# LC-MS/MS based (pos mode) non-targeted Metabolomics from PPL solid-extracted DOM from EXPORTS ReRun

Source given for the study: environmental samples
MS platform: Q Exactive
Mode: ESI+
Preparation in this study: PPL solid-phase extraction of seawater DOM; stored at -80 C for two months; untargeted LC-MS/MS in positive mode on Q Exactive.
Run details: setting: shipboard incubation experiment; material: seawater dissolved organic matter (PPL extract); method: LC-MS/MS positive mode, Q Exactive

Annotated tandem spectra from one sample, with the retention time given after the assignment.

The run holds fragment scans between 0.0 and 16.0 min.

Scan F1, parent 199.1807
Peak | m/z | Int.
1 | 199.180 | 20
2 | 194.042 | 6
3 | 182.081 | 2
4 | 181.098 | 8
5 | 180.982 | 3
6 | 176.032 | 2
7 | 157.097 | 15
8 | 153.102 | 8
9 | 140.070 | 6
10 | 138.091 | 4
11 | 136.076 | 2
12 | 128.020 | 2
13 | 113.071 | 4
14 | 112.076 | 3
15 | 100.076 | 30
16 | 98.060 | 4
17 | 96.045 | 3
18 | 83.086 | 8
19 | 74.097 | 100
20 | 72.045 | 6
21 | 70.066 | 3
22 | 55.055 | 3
Ion C11H23N2O+, likely [M+H]+ of C11H22N2O; structure open. Likely class: Organic carbonic acids and derivatives. Confidence 0.91. Retention 1.0 min.
Candidates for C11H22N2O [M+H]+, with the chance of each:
- 0.20 3-cyclohexyl-1,1-diethylurea, CCN(CC)C(=O)NC1CCCCC1
- 0.80 other
Peak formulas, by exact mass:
- 199.180 precursor
- 113.071 C5H9N2O+ loss of C6H14
- 100.076 C5H10NO+ loss of C6H13N
- 98.060 C5H8NO+ loss of C6H15N
- 83.086 C6H11+ loss of C5H12N2O
- 74.097 C4H12N+ loss of C7H11NO
- 72.045 C3H6NO+ loss of C8H17N

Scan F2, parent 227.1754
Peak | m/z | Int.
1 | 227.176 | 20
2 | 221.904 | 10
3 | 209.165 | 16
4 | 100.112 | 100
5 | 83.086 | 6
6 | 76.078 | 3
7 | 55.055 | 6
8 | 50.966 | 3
Composition C12H23N2O2+; not identified further. Confidence 0.99. Retention 0.5 min.
Peak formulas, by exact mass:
- 227.176 precursor
- 209.165 C12H21N2O+ loss of H2O
- 100.112 C6H14N+ loss of C6H9NO2
- 83.086 C6H11+ loss of C6H12N2O2
- 55.055 C4H7+ loss of C8H16N2O2

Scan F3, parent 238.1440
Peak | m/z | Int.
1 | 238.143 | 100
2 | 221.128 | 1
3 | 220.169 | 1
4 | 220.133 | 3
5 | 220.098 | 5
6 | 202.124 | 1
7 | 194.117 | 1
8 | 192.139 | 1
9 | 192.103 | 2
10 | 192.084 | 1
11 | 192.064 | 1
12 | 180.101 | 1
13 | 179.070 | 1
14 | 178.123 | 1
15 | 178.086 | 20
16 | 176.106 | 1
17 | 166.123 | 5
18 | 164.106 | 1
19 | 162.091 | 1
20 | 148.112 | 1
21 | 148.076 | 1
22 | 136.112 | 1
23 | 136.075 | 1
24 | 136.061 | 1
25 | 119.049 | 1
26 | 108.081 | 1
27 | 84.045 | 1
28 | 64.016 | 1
Composition C13H20NO3+; not identified further. Confidence 0.93. Retention 0.8 min.
Peak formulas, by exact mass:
- 238.143 precursor
- 220.133 C13H18NO2+ loss of H2O
- 192.103 C11H14NO2+ loss of C2H6O
- 179.070 C10H11O3+ loss of C3H9N
- 178.086 C10H12NO2+ loss of C3H8O
- 166.123 C10H16NO+ loss of C3H4O2
- 162.091 C10H12NO+ loss of C3H8O2
- 148.112 C10H14N+ loss of C3H6O3
- 148.076 C9H10NO+ loss of C4H10O2
- 136.112 C9H14N+ loss of C4H6O3
- 119.049 C8H7O+ loss of C5H13NO2

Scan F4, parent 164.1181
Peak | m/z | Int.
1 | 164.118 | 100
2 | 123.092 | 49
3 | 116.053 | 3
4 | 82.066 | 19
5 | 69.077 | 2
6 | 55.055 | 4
Composition C9H14N3+; not identified further. Confidence 1.00. Retention 0.2 min.
Peak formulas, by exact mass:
- 164.118 precursor
- 123.092 C7H11N2+ loss of C2H3N
- 82.066 C5H8N+ loss of C4H6N2
- 55.055 C4H7+ loss of C5H7N3

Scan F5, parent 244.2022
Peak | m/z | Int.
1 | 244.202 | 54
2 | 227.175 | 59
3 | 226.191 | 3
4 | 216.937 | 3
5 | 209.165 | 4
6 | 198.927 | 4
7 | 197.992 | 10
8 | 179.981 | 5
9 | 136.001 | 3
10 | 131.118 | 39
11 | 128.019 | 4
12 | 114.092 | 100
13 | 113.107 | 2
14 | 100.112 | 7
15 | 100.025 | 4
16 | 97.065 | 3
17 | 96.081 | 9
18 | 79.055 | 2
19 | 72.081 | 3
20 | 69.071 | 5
Composition C12H26N3O2+; not identified further. Confidence 1.00. Retention 0.9 min.
Peak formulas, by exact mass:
- 244.202 precursor
- 227.175 C12H23N2O2+ loss of NH3
- 209.165 C12H21N2O+ loss of H2O + NH3
- 131.118 C6H15N2O+ loss of C6H11NO
- 114.092 C6H12NO+ loss of C6H14N2O
- 100.112 C6H14N+ loss of C6H12N2O2
- 96.081 C6H10N+ loss of C6H16N2O2
- 69.071 C5H9+ loss of C7H17N3O2

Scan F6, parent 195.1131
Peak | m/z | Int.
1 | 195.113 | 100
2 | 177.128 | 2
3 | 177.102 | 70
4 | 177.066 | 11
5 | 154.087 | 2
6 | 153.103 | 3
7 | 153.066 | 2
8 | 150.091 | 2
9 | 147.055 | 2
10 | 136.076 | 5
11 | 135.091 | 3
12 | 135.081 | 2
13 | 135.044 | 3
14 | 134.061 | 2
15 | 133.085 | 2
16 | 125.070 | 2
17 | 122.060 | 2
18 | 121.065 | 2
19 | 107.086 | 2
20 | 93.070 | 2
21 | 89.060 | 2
Composition C10H15N2O2+; not identified further. Confidence 1.00. Retention 0.9 min.
Candidates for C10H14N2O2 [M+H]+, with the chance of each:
- 0.11 Laccarin, CC(O)=C1C(O)=NC2C1=NCCC2C
- 0.89 other
Peak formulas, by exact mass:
- 195.113 precursor
- 177.102 C10H13N2O+ loss of H2O
- 153.103 C8H13N2O+ loss of C2H2O
- 136.076 C8H10NO+ loss of C2H5NO

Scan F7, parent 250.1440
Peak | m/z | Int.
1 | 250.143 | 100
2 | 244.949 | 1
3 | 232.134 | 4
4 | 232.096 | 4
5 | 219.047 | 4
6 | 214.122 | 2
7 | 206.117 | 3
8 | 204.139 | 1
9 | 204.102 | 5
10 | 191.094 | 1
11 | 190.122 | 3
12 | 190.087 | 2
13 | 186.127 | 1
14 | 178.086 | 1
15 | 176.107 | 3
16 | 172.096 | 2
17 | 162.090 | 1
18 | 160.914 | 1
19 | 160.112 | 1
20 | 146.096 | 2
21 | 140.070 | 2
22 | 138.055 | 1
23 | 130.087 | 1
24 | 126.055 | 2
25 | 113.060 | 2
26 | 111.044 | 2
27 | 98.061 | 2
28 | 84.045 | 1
Composition C14H20NO3+; not identified further. Confidence 0.98. Retention 1.0 min.
Peak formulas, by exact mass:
- 250.143 precursor
- 232.134 C14H18NO2+ loss of H2O
- 214.122 C14H16NO+ loss of 2 H2O
- 206.117 C12H16NO2+ loss of C2H4O
- 204.139 C13H18NO+ loss of CH2O2
- 204.102 C12H14NO2+ loss of C2H6O
- 191.094 C11H13NO2+•
- 190.122 C12H16NO+ loss of C2H4O2
- 190.087 C11H12NO2+ loss of C3H8O
- 186.127 C13H16N+ loss of CH2O2 + H2O
- 176.107 C11H14NO+ loss of C3H6O2
- 160.112 C11H14N+ loss of C3H6O3
- 146.096 C10H12N+ loss of C4H8O3
- 140.070 C7H10NO2+ loss of C7H10O
- 138.055 C7H8NO2+ loss of C7H12O
- 130.087 C6H12NO2+ loss of C8H8O
- 126.055 C6H8NO2+ loss of C8H12O
- 113.060 C6H9O2+ loss of C8H11NO
- 111.044 C6H7O2+ loss of C8H13NO
- 98.061 C5H8NO+ loss of C9H12O2
- 84.045 C4H6NO+ loss of C10H14O2

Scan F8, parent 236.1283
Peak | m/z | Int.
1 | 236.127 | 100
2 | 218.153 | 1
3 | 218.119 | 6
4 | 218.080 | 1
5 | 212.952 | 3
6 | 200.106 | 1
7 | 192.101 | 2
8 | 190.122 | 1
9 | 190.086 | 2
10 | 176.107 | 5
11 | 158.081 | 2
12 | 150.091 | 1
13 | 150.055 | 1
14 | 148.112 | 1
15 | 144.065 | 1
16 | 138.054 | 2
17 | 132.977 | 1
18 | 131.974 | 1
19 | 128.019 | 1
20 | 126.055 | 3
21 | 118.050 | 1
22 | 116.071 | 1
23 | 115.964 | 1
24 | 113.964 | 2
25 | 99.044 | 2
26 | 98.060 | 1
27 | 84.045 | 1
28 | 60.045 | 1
Composition C13H18NO3+; not identified further. Confidence 0.99. Retention 0.8 min.
Peak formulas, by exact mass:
- 236.127 precursor
- 218.119 C13H16NO2+ loss of H2O
- 190.086 C11H12NO2+ loss of C2H6O
- 176.107 C11H14NO+ loss of C2H4O2
- 158.081 C7H12NO3+ loss of C6H6
- 150.091 C9H12NO+ loss of C4H6O2
- 150.055 C8H8NO2+ loss of C5H10O
- 148.112 C10H14N+ loss of C3H4O3
- 144.065 C6H10NO3+ loss of C7H8
- 138.054 C7H8NO2+ loss of C6H10O
- 126.055 C6H8NO2+ loss of C7H10O
- 118.050 C4H8NO3+ loss of C9H10
- 116.071 C5H10NO2+ loss of C8H8O
- 99.044 C5H7O2+ loss of C8H11NO
- 98.060 C5H8NO+ loss of C8H10O2
- 84.045 C4H6NO+ loss of C9H12O2
- 60.045 C2H6NO+ loss of C11H12O2

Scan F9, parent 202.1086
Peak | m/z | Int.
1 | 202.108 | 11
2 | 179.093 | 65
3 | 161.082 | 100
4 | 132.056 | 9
Composition C10H12N5+; not identified further. Confidence 0.99. Retention 0.1 min.
Peak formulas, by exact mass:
- 202.108 precursor
- 161.082 C8H9N4+ loss of C2H3N
- 132.056 C7H6N3+ loss of C3H6N2

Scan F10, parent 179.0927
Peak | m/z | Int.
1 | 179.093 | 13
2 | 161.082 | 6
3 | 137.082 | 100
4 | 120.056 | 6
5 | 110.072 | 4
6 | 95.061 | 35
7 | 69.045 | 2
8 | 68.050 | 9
Composition C8H11N4O+; not identified further. Confidence 1.00. Retention 0.1 min.
Peak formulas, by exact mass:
- 179.093 precursor
- 161.082 C8H9N4+ loss of H2O
- 137.082 C6H9N4+ loss of C2H2O
- 120.056 C6H6N3+ loss of C2H5NO
- 95.061 C5H7N2+ loss of C3H4N2O
- 68.050 C4H6N+ loss of C4H5N3O

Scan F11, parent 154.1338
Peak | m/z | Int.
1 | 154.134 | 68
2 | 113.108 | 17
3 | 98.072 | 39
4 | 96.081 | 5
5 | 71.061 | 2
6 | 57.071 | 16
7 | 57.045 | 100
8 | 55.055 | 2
Ion C8H16N3+, likely [M+H]+ of C8H15N3; structure open. Confidence 0.91. Retention 0.2 min.
Peak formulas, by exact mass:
- 154.134 precursor
- 113.108 C6H13N2+ loss of C2H3N
- 98.072 C4H8N3+ loss of C4H8
- 96.081 C6H10N+ loss of C2H6N2
- 57.071 C4H9+ loss of C4H7N3
- 57.045 C2H5N2+ loss of C6H11N

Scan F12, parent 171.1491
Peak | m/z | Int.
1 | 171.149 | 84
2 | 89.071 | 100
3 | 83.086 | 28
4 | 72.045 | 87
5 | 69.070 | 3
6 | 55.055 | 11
Ion C9H19N2O+, likely [M+H]+ of C9H18N2O; structure open. Confidence 0.91. Retention 0.1 min.
Candidates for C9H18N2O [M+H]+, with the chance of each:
- 0.14 3-Cyclohexyl-1,1-dimethylurea, CN(C)C(=O)NC1CCCCC1
- 0.86 other
Peak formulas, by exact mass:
- 171.149 precursor
- 89.071 C3H9N2O+ loss of C6H10
- 83.086 C6H11+ loss of C3H8N2O
- 72.045 C3H6NO+ loss of C6H13N
- 55.055 C4H7+ loss of C5H12N2O

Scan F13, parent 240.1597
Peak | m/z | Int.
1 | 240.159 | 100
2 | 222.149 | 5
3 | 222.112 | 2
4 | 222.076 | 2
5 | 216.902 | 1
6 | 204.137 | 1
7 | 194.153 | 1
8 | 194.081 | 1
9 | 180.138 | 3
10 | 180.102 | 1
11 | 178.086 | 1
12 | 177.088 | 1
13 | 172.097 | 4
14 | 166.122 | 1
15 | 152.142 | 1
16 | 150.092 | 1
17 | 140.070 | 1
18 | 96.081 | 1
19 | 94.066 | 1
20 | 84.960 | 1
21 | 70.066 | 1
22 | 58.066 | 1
Composition C13H22NO3+; not identified further. Confidence 0.95. Retention 0.9 min.
Peak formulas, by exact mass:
- 240.159 precursor
- 222.149 C13H20NO2+ loss of H2O
- 180.102 C10H14NO2+ loss of C3H8O
- 178.086 C10H12NO2+ loss of C3H10O
- 172.097 C8H14NO3+ loss of C5H8
- 150.092 C9H12NO+ loss of C4H10O2
- 96.081 C6H10N+ loss of C7H12O3
- 94.066 C6H8N+ loss of C7H14O3
- 70.066 C4H8N+ loss of C9H14O3
- 58.066 C3H8N+ loss of C10H14O3

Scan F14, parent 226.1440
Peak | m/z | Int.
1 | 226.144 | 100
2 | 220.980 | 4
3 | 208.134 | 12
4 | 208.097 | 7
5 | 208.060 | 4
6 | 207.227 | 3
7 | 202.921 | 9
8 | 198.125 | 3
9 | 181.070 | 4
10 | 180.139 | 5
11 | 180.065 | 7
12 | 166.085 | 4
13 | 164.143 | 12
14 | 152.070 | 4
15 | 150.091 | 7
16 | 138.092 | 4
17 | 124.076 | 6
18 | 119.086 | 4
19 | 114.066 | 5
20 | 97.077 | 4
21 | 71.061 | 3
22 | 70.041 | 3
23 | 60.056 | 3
Composition C12H20NO3+; not identified further. Confidence 0.96. Retention 1.0 min.
Peak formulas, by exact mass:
- 226.144 precursor
- 208.134 C12H18NO2+ loss of H2O
- 180.139 C11H18NO+ loss of CH2O2
- 164.143 C11H18N+ loss of CH2O3
- 150.091 C9H12NO+ loss of C3H8O2
- 138.092 C8H12NO+ loss of C4H8O2
- 124.076 C7H10NO+ loss of C5H10O2
- 119.086 C9H11+ loss of C3H9NO3

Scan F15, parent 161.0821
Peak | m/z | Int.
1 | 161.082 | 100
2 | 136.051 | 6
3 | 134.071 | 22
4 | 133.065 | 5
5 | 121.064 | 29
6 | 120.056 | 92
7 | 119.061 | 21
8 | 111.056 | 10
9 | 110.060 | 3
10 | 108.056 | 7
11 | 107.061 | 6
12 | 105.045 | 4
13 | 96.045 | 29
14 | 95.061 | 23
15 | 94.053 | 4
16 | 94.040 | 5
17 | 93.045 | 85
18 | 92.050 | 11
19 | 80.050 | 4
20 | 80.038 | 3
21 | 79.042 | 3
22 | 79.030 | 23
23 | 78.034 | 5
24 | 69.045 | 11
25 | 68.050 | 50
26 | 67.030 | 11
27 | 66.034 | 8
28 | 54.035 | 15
Composition C8H9N4+; not identified further. Confidence 1.00. Retention 0.1 min.
Peak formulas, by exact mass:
- 161.082 precursor
- 134.071 C7H8N3+ loss of HCN
- 121.064 C6H7N3+•
- 120.056 C6H6N3+ loss of C2H3N
- 119.061 C7H7N2+ loss of CH2N2
- 108.056 C5H6N3+ loss of C3H3N
- 107.061 C6H7N2+ loss of C2H2N2
- 105.045 C6H5N2+ loss of C2H4N2
- 95.061 C5H7N2+ loss of C3H2N2
- 94.040 C4H4N3+ loss of C4H5N
- 93.045 C5H5N2+ loss of C3H4N2
- 92.050 C6H6N+ loss of C2H3N3
- 80.050 C5H6N+ loss of C3H3N3
- 79.030 C4H3N2+ loss of C4H6N2
- 78.034 C5H4N+ loss of C3H5N3
- 69.045 C3H5N2+ loss of C5H4N2
- 68.050 C4H6N+ loss of C4H3N3
- 67.030 C3H3N2+ loss of C5H6N2
- 66.034 C4H4N+ loss of C4H5N3
- 54.035 C3H4N+ loss of C5H5N3

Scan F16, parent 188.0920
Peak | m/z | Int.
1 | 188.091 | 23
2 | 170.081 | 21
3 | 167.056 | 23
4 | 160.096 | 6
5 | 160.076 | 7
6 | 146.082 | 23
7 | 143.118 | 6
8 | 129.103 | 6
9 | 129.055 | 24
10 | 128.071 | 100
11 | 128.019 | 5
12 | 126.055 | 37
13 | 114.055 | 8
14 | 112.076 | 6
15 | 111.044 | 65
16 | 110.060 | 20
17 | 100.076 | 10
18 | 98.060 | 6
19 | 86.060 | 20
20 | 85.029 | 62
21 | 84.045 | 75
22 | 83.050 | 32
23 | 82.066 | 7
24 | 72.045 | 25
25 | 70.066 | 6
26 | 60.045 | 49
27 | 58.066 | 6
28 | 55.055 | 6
Composition C8H14NO4+; not identified further. Likely class: Organooxygen compounds. Confidence 1.00. Retention 0.9 min.
Peak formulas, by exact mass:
- 188.091 precursor
- 170.081 C8H12NO3+ loss of H2O
- 160.096 C7H14NO3+ loss of CO
- 146.082 C6H12NO3+ loss of C2H2O
- 129.055 C6H9O3+ loss of C2H5NO
- 128.071 C6H10NO2+ loss of C2H4O2
- 126.055 C6H8NO2+ loss of C2H6O2
- 114.055 C5H8NO2+ loss of C3H6O2
- 112.076 C6H10NO+ loss of C2H4O3
- 111.044 C6H7O2+ loss of C2H7NO2
- 110.060 C6H8NO+ loss of C2H6O3
- 100.076 C5H10NO+ loss of C3H4O3
- 98.060 C5H8NO+ loss of C3H6O3
- 86.060 C4H8NO+ loss of C4H6O3
- 85.029 C4H5O2+ loss of C4H9NO2
- 84.045 C4H6NO+ loss of C4H8O3
- 83.050 C5H7O+ loss of C3H7NO3
- 82.066 C5H8N+ loss of C3H6O4
- 72.045 C3H6NO+ loss of C5H8O3
- 70.066 C4H8N+ loss of C4H6O4
- 60.045 C2H6NO+ loss of C6H8O3
- 58.066 C3H8N+ loss of C5H6O4
- 55.055 C4H7+ loss of C4H7NO4
